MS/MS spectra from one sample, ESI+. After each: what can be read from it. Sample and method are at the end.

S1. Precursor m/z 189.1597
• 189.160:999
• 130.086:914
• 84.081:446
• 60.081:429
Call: Composition C9H21N2O2+; not identified further. Likely class: Carboxylic acids and derivatives. Observed at 1.5 min.
Annotated peaks: 189.160 = C9H21N2O2+ (precursor) | 130.086 = C6H12NO2+ | 84.081 = C5H10N+ | 60.081 = C3H10N+

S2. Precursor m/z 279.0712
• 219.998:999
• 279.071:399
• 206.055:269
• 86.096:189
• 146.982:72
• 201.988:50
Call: C7H17N2NaO6P+; most likely C7H17N2O6P as [M+Na]+. No structure assigned. Observed at 1.5 min.
Annotated peaks: 279.071 = C7H17N2NaO6P+ (precursor) | 219.998 = C4H8NNaO6P+ | 206.055 = C5H14NNaO4P+ | 146.982 = C2H5NaO4P+ | 86.096 = C5H12N+
Structure candidates for C7H17N2O6P [M+Na]+, most likely first: C[N+](C)(C)CCOP(=O)([O-])OCC(=O)NO (in silico) (0.10) | not listed (0.90)

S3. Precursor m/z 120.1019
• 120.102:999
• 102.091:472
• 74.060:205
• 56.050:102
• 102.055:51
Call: Composition C5H14NO2+; not identified further. Observed at 1.5 min.
Annotated peaks: 120.102 = C5H14NO2+ (precursor) | 102.091 = C5H12NO+ | 74.060 = C3H8NO+ | 56.050 = C3H6N+

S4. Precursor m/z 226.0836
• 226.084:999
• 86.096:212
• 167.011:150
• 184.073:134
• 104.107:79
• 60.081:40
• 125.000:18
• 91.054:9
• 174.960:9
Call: Composition C7H17NO5P+; not identified further. Observed at 1.5 min.
Annotated peaks: 226.084 = C7H17NO5P+ (precursor) | 184.073 = C5H15NO4P+ | 167.011 = C4H8O5P+ | 125.000 = C2H6O4P+ | 104.107 = C5H14NO+ | 91.054 = C7H7+ | 86.096 = C5H12N+ | 60.081 = C3H10N+
Structure candidates for C7H17NO5P [M]+, most likely first: 2-[acetyloxy(hydroxy)phosphoryl]oxyethyl-trimethylazanium, CC(=O)OP(=O)(O)OCC[N+](C)(C)C (0.10) | 2-[hydroxy(2-oxoethoxy)phosphoryl]oxyethyl-trimethylazanium, C[N+](C)(C)CCOP(=O)(O)OCC=O (0.07) | not listed (0.83)

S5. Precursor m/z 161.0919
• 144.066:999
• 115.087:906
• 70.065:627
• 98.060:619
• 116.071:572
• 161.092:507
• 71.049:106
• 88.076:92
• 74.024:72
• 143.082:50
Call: Composition C6H13N2O3+; not identified further. Observed at 1.6 min.
Annotated peaks: 161.092 = C6H13N2O3+ (precursor) | 144.066 = C6H10NO3+ | 143.082 = C6H11N2O2+ | 116.071 = C5H10NO2+ | 115.087 = C5H11N2O+ | 98.060 = C5H8NO+ | 88.076 = C4H10NO+ | 74.024 = C2H4NO2+ | 71.049 = C4H7O+ | 70.065 = C4H8N+
Structure candidates for C6H12N2O3 [M+H]+, most likely first: 2-amino-5-formamidopentanoic acid, NC(CCCNC=O)C(=O)O (0.26) | 5-amino-2-formamidopentanoic acid, NCCCC(NC=O)C(=O)O (0.05) | not listed (0.69)

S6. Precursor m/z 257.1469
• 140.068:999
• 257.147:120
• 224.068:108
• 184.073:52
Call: Composition C10H22N2NaO4+; not identified further. Observed at 1.6 min.
Annotated peaks: 257.147 = C10H22N2NaO4+ (precursor) | 140.068 = C5H11NNaO2+

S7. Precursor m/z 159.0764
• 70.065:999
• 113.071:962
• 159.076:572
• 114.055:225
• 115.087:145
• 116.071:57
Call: Composition C6H11N2O3+; not identified further. Observed at 1.6 min.
Annotated peaks: 159.076 = C6H11N2O3+ (precursor) | 116.071 = C5H10NO2+ | 115.087 = C5H11N2O+ | 114.055 = C5H8NO2+ | 113.071 = C5H9N2O+ | 70.065 = C4H8N+

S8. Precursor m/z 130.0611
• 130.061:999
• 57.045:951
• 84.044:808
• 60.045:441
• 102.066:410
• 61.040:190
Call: C4H8N3O2+; most likely C4H7N3O2 as [M+H]+. No structure assigned. Observed at 1.7 min.
Annotated peaks: 130.061 = C4H8N3O2+ (precursor) | 102.066 = C3H8N3O+ | 60.045 = C2H6NO+ | 57.045 = C2H5N2+
Structure candidates for C4H7N3O2 [M+H]+, most likely first: 2-amino-1-methylimidazole-4,5-diol, Cn1c(N)nc(O)c1O (0.50) | 5-hydroxy-2-methyliminoimidazolidin-4-one, CN=C1NC(=O)C(O)N1 (0.04) | not listed (0.46)

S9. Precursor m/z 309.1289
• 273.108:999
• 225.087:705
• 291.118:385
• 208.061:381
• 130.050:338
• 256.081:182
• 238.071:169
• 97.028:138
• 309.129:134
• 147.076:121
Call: C11H21N2O8+; most likely C11H20N2O8 as [M+H]+. No structure assigned. Observed at 1.7 min.
Annotated peaks: 309.129 = C11H21N2O8+ (precursor) | 291.118 = C11H19N2O7+ | 273.108 = C11H17N2O6+ | 256.081 = C11H14NO6+ | 238.071 = C11H12NO5+ | 225.087 = C10H13N2O4+ | 208.061 = C10H10NO4+ | 147.076 = C5H11N2O3+ | 130.050 = C5H8NO3+ | 97.028 = C5H5O2+
Structure candidates for C11H20N2O8 [M+H]+, most likely first: NC(=O)CCC(NCC(=O)C(O)C(O)C(O)CO)C(=O)O (0.45) | NC(=O)CCC(NC(C=O)C(O)C(O)C(O)CO)C(=O)O (in silico) (0.03) | not listed (0.52)

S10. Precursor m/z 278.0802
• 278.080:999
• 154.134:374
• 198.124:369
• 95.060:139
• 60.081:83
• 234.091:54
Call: C9H16N3O5S+; most likely C9H16N3O5S as [M]+. No structure assigned. Likely class: Carboxylic acids and derivatives. Observed at 1.7 min.
Annotated peaks: 278.080 = C9H16N3O5S+ (precursor) | 234.091 = C8H16N3O3S+ | 198.124 = C9H16N3O2+ | 154.134 = C8H16N3+ | 95.060 = C5H7N2+ | 60.081 = C3H10N+
Structure candidates, most likely first: C[N+](C)(C)C(Cc1cnc(S(=O)(=O)O)[nH]1)C(=O)[O-] as [M]+ (0.15) | C[N+](C)(C)C(Cc1cn(S(=O)(=O)O)cn1)C(=O)O as [M]+ (in silico) (0.09) | not listed (0.76)

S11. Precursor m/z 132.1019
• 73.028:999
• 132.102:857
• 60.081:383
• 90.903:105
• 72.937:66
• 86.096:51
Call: Composition C6H14NO2+; not identified further. Observed at 1.7 min.
Annotated peaks: 132.102 = C6H14NO2+ (precursor) | 86.096 = C5H12N+ | 73.028 = C3H5O2+ | 60.081 = C3H10N+
Structure candidates for C6H14NO2 [M]+, most likely first: 2-formyloxyethyl(trimethyl)azanium, C[N+](C)(C)CCOC=O (0.46) | not listed (0.54)

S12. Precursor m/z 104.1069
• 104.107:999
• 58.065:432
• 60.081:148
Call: Composition C5H14NO+; not identified further. Observed at 1.8 min.
Annotated peaks: 104.107 = C5H14NO+ (precursor) | 60.081 = C3H10N+ | 58.065 = C3H8N+

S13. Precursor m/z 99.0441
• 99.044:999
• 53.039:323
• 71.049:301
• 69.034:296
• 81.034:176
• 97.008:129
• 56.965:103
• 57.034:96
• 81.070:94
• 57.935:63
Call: Composition C5H7O2+; not identified further. Possibly formed in the source. Observed at 1.8 min.
Annotated peaks: 99.044 = C5H7O2+ (precursor) | 81.034 = C5H5O+ | 71.049 = C4H7O+ | 69.034 = C4H5O+ | 57.034 = C3H5O+ | 53.039 = C4H5+

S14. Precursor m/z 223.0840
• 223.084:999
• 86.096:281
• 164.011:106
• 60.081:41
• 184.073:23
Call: C7H16N2O4P+; most likely C7H16N2O4P as [M]+. No structure assigned. Observed at 1.9 min.
Annotated peaks: 223.084 = C7H16N2O4P+ (precursor) | 184.073 = C5H15NO4P+ | 164.011 = C4H7NO4P+ | 86.096 = C5H12N+ | 60.081 = C3H10N+
Structure candidates for C7H16N2O4P [M]+, most likely first: C[N+](C)(C)CCOP(=O)(O)OCC#N (in silico) (0.23) | not listed (0.77)

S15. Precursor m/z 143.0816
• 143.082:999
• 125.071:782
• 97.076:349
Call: C6H11N2O2+; most likely C6H10N2O2 as [M+H]+. No structure assigned. Observed at 1.9 min.
Annotated peaks: 143.082 = C6H11N2O2+ (precursor) | 125.071 = C6H9N2O+ | 97.076 = C5H9N2+
Structure candidates for C6H10N2O2 [M+H]+, most likely first: [5-(hydrazinylmethyl)furan-2-yl]methanol, NNCc1ccc(CO)o1 (0.10) | 1-(1-methylimidazol-4-yl)ethane-1,2-diol, Cn1cnc(C(O)CO)c1 (0.09) | not listed (0.81)

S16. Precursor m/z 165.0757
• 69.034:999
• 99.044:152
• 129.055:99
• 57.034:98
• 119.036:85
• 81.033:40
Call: C6H13O5+; most likely C6H12O5 as [M+H]+. No structure assigned. Likely class: Organooxygen compounds. Observed at 1.9 min.
Annotated peaks: 129.055 = C6H9O3+ | 99.044 = C5H7O2+ | 81.033 = C5H5O+ | 69.034 = C4H5O+ | 57.034 = C3H5O+
Structure candidates for C6H12O5 [M+H]+, most likely first: 2-[(1R)-1,2-dihydroxyethyl]oxolane-3,4-diol, OCC(O)C1OCC(O)C1O (0.10) | Arabino-2-deoxyhexose, OCC1OC(O)CC(O)C1O (0.10) | 2,4-bis(hydroxymethyl)-1,3-dioxan-5-ol, OCC1OCC(O)C(CO)O1 (0.04) | not listed (0.76)

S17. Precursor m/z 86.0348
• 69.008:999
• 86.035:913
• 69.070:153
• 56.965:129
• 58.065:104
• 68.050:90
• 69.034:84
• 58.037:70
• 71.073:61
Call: C2H4N3O+; most likely C2H3N3O as [M+H]+. No structure assigned. Observed at 2.0 min.
Annotated peaks: 86.035 = C2H4N3O+ (precursor) | 69.008 = C2HN2O+
Structure candidates for C2H3N3O [M+H]+, most likely first: N=c1cn[nH]o1 (0.17) | cyanourea, N#CNC(N)=O (0.03) | not listed (0.80)

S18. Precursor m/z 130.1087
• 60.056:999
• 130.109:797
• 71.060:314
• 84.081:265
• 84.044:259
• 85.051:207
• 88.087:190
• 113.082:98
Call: C4H12N5+; most likely C4H11N5 as [M+H]+. No structure assigned. Observed at 2.0 min.
Annotated peaks: 130.109 = C4H12N5+ (precursor) | 113.082 = C4H9N4+ | 88.087 = C3H10N3+ | 71.060 = C3H7N2+

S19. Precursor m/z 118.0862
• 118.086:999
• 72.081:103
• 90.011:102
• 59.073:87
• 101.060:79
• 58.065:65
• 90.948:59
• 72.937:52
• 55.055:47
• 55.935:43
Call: Composition C5H12NO2+; not identified further. Observed at 2.2 min.
Annotated peaks: 118.086 = C5H12NO2+ (precursor) | 101.060 = C5H9O2+ | 72.081 = C4H10N+ | 58.065 = C3H8N+ | 55.055 = C4H7+

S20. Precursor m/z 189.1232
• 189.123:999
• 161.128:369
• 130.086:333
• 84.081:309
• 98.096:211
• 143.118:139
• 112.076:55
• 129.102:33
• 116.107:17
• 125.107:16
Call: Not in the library, but it fragments like N2-Formyl Lysine (NCCCCC(N=CO)C(=O)O) offset by +14.0157 = +CH2. 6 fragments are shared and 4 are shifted. Likely C8H16N2O3, observed as [M+H]+. Reads as one more CH2 (methylated form or homolog). Treat the relationship as a lead only. Observed at 2.3 min.
Annotated peaks: 189.123 = C8H17N2O3+ (precursor) | 161.128 = C7H17N2O2+ | 143.118 = C7H15N2O+ | 130.086 = C6H12NO2+ | 129.102 = C6H13N2O+ | 116.107 = C6H14NO+ | 112.076 = C6H10NO+ | 98.096 = C6H12N+ | 84.081 = C5H10N+

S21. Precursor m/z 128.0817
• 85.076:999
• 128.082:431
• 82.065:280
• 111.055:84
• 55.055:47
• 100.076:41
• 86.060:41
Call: Composition C5H10N3O+; not identified further. Observed at 2.3 min.
Annotated peaks: 128.082 = C5H10N3O+ (precursor) | 111.055 = C5H7N2O+ | 86.060 = C4H8NO+ | 85.076 = C4H9N2+ | 55.055 = C4H7+

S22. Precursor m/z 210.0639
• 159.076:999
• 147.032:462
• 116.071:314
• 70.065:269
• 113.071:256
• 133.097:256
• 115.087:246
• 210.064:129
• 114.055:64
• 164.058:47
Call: C6H13ClN3O3+; most likely C6H12ClN3O3 as [M+H]+. No structure assigned. Observed at 2.3 min.
Annotated peaks: 210.064 = C6H13ClN3O3+ (precursor) | 164.058 = C5H11ClN3O+ | 159.076 = C6H11N2O3+ | 147.032 = C5H8ClN2O+ | 133.097 = C5H13N2O2+ | 116.071 = C5H10NO2+ | 115.087 = C5H11N2O+ | 114.055 = C5H8NO2+ | 113.071 = C5H9N2O+ | 70.065 = C4H8N+
Structure candidates for C6H12ClN3O3 [M+H]+, most likely first: NC(CCCNC(=O)NCl)C(=O)O (in silico) (0.23) | not listed (0.77)

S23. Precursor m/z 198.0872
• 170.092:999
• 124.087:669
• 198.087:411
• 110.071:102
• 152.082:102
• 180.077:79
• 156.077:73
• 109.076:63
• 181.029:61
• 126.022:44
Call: C8H12N3O3+; most likely C8H11N3O3 as [M+H]+. No structure assigned. Observed at 2.3 min.
Annotated peaks: 198.087 = C8H12N3O3+ (precursor) | 180.077 = C8H10N3O2+ | 170.092 = C7H12N3O2+ | 156.077 = C6H10N3O2+ | 152.082 = C7H10N3O+ | 124.087 = C6H10N3+ | 110.071 = C5H8N3+ | 109.076 = C6H9N2+

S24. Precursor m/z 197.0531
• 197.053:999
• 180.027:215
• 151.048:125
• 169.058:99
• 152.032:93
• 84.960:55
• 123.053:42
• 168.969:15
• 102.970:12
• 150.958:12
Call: C6H10N2NaO4+; most likely C6H10N2O4 as [M+Na]+. No structure assigned. Likely class: Carboxylic acids and derivatives. Observed at 2.3 min.
Annotated peaks: 197.053 = C6H10N2NaO4+ (precursor) | 180.027 = C6H7NNaO4+ | 169.058 = C5H10N2NaO3+ | 152.032 = C5H7NNaO3+ | 151.048 = C5H8N2NaO2+ | 123.053 = C4H8N2NaO+
Structure candidates for C6H10N2O4 [M+Na]+, most likely first: 5-amino-2-formamido-5-oxopentanoic acid, NC(=O)CCC(NC=O)C(=O)O (in silico) (0.20) | 4,4-diformamidobutanoic acid, O=CNC(CCC(=O)O)NC=O (0.04) | not listed (0.76)

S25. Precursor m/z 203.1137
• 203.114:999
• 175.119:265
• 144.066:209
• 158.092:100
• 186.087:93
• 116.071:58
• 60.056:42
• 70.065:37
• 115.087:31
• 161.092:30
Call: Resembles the [M+H]+ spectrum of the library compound (CCC(=O)NC(CCCN=C(N)N)C(=O)O, m/z 231.1452); the precursor differs by -C2H4. 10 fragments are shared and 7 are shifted. Ion C7H15N4O3+, neutral C7H14N4O3. The scaffold is a hypothesis. Observed at 2.4 min.
Annotated peaks: 203.114 = C7H15N4O3+ (precursor) | 186.087 = C7H12N3O3+ | 175.119 = C6H15N4O2+ | 161.092 = C6H13N2O3+ | 158.092 = C6H12N3O2+ | 144.066 = C6H10NO3+ | 116.071 = C5H10NO2+ | 115.087 = C5H11N2O+ | 70.065 = C4H8N+

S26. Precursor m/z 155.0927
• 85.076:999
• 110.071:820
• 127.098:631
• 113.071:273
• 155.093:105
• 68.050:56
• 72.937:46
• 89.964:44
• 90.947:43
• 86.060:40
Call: C6H11N4O+; most likely C6H10N4O as [M+H]+. No structure assigned. Observed at 2.6 min.
Annotated peaks: 155.093 = C6H11N4O+ (precursor) | 127.098 = C5H11N4+ | 113.071 = C5H9N2O+ | 110.071 = C5H8N3+ | 86.060 = C4H8NO+ | 85.076 = C4H9N2+ | 68.050 = C4H6N+

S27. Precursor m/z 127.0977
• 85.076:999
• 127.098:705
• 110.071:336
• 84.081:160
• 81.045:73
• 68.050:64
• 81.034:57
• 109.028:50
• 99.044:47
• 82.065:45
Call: Composition C5H11N4+; not identified further. May be an in-source fragment of S26. Observed at 2.6 min.
Annotated peaks: 127.098 = C5H11N4+ (precursor) | 110.071 = C5H8N3+ | 85.076 = C4H9N2+ | 81.045 = C4H5N2+ | 68.050 = C4H6N+

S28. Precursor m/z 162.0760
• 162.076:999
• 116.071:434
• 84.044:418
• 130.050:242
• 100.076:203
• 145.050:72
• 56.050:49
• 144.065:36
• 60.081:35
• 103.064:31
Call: [M+H]+ of Glutamic acid gamma methyl ester (C6H11NO4); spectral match. COC(=O)CCC(N)C(=O)O. Observed at 2.6 min.
Annotated peaks: 162.076 = C6H12NO4+ (precursor) | 145.050 = C6H9O4+ | 144.065 = C6H10NO3+ | 130.050 = C5H8NO3+ | 116.071 = C5H10NO2+ | 84.044 = C4H6NO+ | 56.050 = C3H6N+

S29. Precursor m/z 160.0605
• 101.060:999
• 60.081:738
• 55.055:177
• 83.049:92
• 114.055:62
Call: Ion formula probably C6H10NO4+. Observed at 2.7 min.
Annotated peaks: 114.055 = C5H8NO2+ | 101.060 = C5H9O2+ | 83.049 = C5H7O+ | 60.081 = C3H10N+ | 55.055 = C4H7+

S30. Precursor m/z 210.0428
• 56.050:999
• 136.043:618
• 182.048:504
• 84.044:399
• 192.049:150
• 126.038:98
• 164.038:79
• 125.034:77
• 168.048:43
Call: C6H12NO5S+; most likely C6H11NO5S as [M+H]+. No structure assigned. Observed at 2.7 min.
Annotated peaks: 182.048 = C5H12NO4S+ | 164.038 = C5H10NO3S+ | 136.043 = C4H10NO2S+ | 84.044 = C4H6NO+ | 56.050 = C3H6N+
Structure candidates for C6H11NO5S [M+H]+, most likely first: 2-formamido-4-methylsulfonylbutanoic acid, CS(=O)(=O)CCC(NC=O)C(=O)O (in silico) (0.22) | not listed (0.78)

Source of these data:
Sample origin: Homo sapiens
Sample metadata: method: LC-MS/MS positive, data-dependent MS2 setting IE0; material: plasma
Dataset: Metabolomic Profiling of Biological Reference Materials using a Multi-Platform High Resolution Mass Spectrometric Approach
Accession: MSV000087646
